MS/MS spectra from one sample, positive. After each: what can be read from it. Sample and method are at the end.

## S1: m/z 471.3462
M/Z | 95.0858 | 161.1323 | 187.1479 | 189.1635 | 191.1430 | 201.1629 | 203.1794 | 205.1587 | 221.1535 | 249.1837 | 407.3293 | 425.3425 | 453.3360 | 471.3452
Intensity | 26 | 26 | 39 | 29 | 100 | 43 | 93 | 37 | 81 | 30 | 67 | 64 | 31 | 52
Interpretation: Ion formula C30H47O4+; adduct and structure open. Likely class: Prenol lipids. (p = 1.00). RT = 380 s

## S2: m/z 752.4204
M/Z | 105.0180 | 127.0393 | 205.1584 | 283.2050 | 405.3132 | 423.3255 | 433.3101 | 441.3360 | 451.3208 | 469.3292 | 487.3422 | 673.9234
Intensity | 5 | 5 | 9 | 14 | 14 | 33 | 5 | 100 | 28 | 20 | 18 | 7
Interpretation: Ion C39H62NO13+, likely [M+NH4]+ of C39H58O13; structure open. (p = 0.93). RT = 381 s

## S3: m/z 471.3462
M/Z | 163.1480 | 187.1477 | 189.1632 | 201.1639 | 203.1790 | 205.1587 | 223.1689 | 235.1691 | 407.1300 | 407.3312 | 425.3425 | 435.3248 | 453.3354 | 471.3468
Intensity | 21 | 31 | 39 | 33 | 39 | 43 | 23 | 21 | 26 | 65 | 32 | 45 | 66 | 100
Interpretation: Ion formula C30H47O4+; adduct and structure open. (p = 1.00). RT = 382 s

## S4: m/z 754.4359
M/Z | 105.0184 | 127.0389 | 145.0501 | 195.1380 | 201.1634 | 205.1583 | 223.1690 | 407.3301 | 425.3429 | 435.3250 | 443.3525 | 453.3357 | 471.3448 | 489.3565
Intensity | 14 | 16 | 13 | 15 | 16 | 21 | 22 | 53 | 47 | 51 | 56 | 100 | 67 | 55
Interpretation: Ion C39H64NO13+, likely [M+NH4]+ of C39H60O13; structure open. (p = 0.98). RT = 382 s.
Candidates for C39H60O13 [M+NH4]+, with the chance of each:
CC1(C)CCC2(C(=O)OC3OC(COC(=O)CC(=O)O)C(O)C(O)C3O)CCC3(C)C(=CCC4C5(C)CC(O)C(O)C(C)(CO)C5CCC43C)C2C1 (in silico) (13%)
CC1CCC2(C(=O)OC3OC(COC(=O)CC(=O)O)C(O)C(O)C3O)CCC3(C)C(=CCC4C5(C)CC(O)C(O)C(C)(C)C5CCC43C)C2C1(C)O (in silico) (3%)
not listed (84%)

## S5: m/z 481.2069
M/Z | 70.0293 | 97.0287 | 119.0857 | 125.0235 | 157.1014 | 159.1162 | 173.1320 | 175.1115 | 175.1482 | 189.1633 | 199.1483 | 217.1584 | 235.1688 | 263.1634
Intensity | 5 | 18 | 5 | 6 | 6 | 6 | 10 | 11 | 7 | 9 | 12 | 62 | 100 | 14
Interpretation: Ion formula C24H33O10+; adduct and structure open. (p = 0.92). RT = 384 s

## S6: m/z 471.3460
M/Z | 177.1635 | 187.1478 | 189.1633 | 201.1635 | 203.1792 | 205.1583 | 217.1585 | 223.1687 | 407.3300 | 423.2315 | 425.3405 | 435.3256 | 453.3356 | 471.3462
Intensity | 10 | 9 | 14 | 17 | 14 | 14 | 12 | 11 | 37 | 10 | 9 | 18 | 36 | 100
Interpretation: Ion formula C30H47O4+; adduct and structure open. Likely class: Prenol lipids. (p = 1.00). RT = 388 s

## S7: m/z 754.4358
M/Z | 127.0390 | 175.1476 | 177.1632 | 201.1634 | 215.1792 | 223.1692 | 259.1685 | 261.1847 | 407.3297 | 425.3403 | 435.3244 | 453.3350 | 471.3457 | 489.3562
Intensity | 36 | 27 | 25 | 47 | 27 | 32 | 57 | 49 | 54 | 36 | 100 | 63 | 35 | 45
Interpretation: Ion C39H64NO13+, likely [M+NH4]+ of C39H60O13; structure open. (p = 0.97). RT = 388 s

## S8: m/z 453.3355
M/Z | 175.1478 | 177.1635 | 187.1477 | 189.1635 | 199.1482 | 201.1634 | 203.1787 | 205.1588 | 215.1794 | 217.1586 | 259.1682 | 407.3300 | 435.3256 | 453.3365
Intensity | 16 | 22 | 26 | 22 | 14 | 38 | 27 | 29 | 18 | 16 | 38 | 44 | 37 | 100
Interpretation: Ion formula C30H45O3+; adduct and structure open. (p = 1.00). RT = 388 s

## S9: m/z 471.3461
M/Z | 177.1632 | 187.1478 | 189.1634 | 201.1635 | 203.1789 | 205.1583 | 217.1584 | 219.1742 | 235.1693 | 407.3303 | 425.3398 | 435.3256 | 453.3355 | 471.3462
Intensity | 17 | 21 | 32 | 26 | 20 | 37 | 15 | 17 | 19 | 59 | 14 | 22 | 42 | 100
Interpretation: Ion formula C30H47O4+; adduct and structure open. (p = 1.00). RT = 389 s

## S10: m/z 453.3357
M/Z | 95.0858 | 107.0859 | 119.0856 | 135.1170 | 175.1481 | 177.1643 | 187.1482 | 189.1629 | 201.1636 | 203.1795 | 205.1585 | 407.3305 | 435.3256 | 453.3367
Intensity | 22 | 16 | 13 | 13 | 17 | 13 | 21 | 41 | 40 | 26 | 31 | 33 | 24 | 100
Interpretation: Ion formula C30H45O3+; adduct and structure open. Likely class: Prenol lipids. (p = 1.00). RT = 390 s

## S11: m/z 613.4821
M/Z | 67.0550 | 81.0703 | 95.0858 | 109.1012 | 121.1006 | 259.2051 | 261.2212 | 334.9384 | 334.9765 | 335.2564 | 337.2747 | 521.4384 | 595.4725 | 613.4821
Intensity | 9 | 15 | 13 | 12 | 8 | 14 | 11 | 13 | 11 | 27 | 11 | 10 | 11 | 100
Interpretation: Ion C39H65O5+, likely [M+H]+ of C39H64O5; structure open. Likely class: Glycerolipids. (p = 0.93). RT = 392 s

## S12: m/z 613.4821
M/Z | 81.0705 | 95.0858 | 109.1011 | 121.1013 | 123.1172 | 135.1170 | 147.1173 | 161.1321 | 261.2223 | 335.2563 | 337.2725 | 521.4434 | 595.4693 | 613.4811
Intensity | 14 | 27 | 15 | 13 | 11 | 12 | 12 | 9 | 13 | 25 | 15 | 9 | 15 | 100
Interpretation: Ion C39H65O5+, likely [M+H]+ of C39H64O5; structure open. Likely class: Glycerolipids. (p = 0.93). RT = 393 s

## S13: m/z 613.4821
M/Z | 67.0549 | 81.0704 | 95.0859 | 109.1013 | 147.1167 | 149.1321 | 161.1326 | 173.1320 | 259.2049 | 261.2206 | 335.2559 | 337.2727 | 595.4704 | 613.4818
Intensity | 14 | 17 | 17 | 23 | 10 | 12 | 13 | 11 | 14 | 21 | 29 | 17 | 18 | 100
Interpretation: Ion formula C39H65O5+; adduct and structure open. Likely class: Glycerolipids. (p = 1.00). RT = 395 s

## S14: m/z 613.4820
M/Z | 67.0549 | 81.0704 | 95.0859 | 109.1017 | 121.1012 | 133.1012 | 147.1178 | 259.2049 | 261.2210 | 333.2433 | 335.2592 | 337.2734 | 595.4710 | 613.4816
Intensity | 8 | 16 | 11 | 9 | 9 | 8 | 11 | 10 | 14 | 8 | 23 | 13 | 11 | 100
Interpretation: Ion formula C39H65O5+; adduct and structure open. Likely class: Glycerolipids. (p = 1.00). RT = 396 s

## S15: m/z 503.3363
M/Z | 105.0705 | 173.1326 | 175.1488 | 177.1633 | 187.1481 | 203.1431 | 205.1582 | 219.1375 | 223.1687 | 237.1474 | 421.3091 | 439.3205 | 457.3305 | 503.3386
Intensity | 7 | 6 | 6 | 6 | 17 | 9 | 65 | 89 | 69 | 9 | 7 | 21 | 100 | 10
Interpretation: Ion formula C30H47O6+; adduct and structure open. (p = 0.93). RT = 397 s

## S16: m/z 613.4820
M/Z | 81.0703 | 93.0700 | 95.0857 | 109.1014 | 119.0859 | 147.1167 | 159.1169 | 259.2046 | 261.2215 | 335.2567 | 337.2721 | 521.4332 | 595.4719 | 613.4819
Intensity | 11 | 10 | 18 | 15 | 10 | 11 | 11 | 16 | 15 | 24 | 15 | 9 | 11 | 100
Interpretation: Ion formula C39H65O5+; adduct and structure open. Likely class: Glycerolipids. (p = 1.00). RT = 397 s

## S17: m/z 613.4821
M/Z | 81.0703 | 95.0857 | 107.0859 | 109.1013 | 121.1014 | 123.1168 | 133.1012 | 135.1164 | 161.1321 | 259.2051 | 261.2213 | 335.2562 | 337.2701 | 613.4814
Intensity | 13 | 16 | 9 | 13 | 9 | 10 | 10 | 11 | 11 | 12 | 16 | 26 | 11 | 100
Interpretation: Ion formula C39H65O5+; adduct and structure open. Likely class: Glycerolipids. (p = 1.00). RT = 398 s

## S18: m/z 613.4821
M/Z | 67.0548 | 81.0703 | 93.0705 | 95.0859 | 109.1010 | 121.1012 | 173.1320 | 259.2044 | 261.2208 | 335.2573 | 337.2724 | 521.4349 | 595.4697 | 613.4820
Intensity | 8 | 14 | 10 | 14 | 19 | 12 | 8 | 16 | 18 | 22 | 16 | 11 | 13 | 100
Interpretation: Ion formula C39H65O5+; adduct and structure open. Likely class: Glycerolipids. (p = 1.00). RT = 399 s

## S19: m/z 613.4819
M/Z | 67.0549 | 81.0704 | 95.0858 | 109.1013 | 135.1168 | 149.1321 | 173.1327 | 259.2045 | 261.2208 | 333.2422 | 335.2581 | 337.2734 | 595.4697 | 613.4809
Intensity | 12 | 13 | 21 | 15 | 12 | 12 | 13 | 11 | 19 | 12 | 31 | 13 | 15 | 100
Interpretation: Ion formula C39H65O5+; adduct and structure open. Likely class: Glycerolipids. (p = 1.00). RT = 400 s

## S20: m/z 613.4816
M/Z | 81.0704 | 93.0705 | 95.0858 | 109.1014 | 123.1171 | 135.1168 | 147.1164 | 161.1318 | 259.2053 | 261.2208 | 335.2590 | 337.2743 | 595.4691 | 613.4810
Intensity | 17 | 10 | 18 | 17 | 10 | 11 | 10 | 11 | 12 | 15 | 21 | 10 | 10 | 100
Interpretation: Ion formula C39H65O5+; adduct and structure open. Likely class: Glycerolipids. (p = 1.00). RT = 401 s

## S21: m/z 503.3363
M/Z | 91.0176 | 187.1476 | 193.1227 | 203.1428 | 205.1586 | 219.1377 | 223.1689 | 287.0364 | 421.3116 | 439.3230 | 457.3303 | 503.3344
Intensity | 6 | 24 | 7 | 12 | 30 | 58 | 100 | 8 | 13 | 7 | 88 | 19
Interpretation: Ion formula C30H47O6+; adduct and structure open. (p = 0.93). RT = 402 s

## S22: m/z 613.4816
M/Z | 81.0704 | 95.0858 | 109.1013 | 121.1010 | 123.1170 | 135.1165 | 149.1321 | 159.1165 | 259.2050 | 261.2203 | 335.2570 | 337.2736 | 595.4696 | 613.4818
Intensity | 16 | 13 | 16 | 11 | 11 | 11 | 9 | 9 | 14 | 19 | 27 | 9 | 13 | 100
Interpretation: Ion formula C39H65O5+; adduct and structure open. (p = 1.00). RT = 403 s

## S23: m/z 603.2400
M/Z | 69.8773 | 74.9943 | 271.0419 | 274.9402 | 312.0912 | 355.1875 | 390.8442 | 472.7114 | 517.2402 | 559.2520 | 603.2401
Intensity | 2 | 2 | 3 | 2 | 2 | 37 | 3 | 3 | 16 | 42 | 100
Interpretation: Ion C29H40NaO12+, likely [M+Na]+ of C29H40O12; structure open. (p = 0.95). RT = 403 s

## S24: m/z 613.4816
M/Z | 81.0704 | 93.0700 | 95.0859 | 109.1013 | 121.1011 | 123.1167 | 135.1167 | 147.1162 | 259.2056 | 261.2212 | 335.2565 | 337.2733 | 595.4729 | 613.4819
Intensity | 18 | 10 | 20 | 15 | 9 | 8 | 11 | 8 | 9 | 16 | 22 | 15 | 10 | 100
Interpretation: Ion C39H65O5+, likely [M+H]+ of C39H64O5; structure open. (p = 0.94). RT = 403 s

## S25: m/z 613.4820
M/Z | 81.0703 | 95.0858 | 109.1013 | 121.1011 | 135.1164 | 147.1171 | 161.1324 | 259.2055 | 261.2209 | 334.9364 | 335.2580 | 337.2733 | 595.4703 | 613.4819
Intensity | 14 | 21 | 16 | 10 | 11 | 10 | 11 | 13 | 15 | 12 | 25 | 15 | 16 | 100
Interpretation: Ion formula C39H65O5+; adduct and structure open. Likely class: Glycerolipids. (p = 1.00). RT = 404 s

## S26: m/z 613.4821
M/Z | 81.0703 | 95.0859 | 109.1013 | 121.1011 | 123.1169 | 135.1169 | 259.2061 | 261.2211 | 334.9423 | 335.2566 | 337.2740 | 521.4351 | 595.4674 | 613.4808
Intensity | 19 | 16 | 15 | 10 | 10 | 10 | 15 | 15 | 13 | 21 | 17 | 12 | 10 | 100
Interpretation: Ion C39H65O5+, likely [M+H]+ of C39H64O5; structure open. Likely class: Glycerolipids. (p = 0.95). RT = 405 s

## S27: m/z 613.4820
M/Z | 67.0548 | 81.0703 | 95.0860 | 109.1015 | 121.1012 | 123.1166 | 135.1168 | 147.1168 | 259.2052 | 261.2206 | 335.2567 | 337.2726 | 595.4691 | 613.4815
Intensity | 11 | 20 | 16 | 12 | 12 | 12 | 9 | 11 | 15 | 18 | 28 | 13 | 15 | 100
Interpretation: Ion formula C39H65O5+; adduct and structure open. Likely class: Glycerolipids. (p = 1.00). RT = 405 s

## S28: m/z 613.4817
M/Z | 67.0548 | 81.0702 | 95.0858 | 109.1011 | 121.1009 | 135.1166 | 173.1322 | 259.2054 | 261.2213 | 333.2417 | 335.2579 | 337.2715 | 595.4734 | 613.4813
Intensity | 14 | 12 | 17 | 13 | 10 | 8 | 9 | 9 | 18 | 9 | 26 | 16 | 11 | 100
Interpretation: Ion formula C39H65O5+; adduct and structure open. Likely class: Glycerolipids. (p = 1.00). RT = 407 s

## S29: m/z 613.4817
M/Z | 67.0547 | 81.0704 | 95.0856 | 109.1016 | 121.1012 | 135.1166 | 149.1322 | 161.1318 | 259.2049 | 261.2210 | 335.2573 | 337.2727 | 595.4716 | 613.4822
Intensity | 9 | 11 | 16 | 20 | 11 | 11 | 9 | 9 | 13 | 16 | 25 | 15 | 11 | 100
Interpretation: Ion formula C39H65O5+; adduct and structure open. Likely class: Glycerolipids. (p = 1.00). RT = 409 s

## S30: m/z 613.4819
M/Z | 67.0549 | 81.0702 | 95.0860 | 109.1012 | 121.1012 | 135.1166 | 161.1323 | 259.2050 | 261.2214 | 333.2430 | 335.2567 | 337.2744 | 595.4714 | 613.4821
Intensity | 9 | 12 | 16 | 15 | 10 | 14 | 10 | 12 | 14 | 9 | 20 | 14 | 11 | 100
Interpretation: Ion formula C39H65O5+; adduct and structure open. Likely class: Glycerolipids. (p = 1.00). RT = 410 s

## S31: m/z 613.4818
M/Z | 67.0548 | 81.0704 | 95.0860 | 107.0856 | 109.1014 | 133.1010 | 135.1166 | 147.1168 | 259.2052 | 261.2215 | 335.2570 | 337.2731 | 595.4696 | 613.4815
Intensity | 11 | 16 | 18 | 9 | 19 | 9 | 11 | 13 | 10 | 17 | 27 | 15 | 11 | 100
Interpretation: Ion formula C39H65O5+; adduct and structure open. (p = 1.00). RT = 411 s

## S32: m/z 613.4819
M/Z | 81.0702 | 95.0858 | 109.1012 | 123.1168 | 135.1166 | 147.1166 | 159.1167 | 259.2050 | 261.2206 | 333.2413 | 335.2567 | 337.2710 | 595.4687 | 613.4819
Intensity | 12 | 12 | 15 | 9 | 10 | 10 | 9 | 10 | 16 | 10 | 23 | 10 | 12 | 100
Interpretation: Ion formula C39H65O5+; adduct and structure open. Likely class: Glycerolipids. (p = 1.00). RT = 412 s

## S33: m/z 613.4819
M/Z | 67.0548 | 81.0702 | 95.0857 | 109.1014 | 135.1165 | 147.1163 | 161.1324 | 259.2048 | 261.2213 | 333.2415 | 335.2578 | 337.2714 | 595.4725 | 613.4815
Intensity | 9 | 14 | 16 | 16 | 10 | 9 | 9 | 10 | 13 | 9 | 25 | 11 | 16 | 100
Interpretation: Ion formula C39H65O5+; adduct and structure open. Likely class: Glycerolipids. (p = 1.00). RT = 413 s

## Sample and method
Organism: Thymus praecox
Instrument: Orbitrap Fusion
Setting: botanical garden, adult live plants
Material: stem
Study: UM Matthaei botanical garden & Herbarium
Tags: Plant peptides
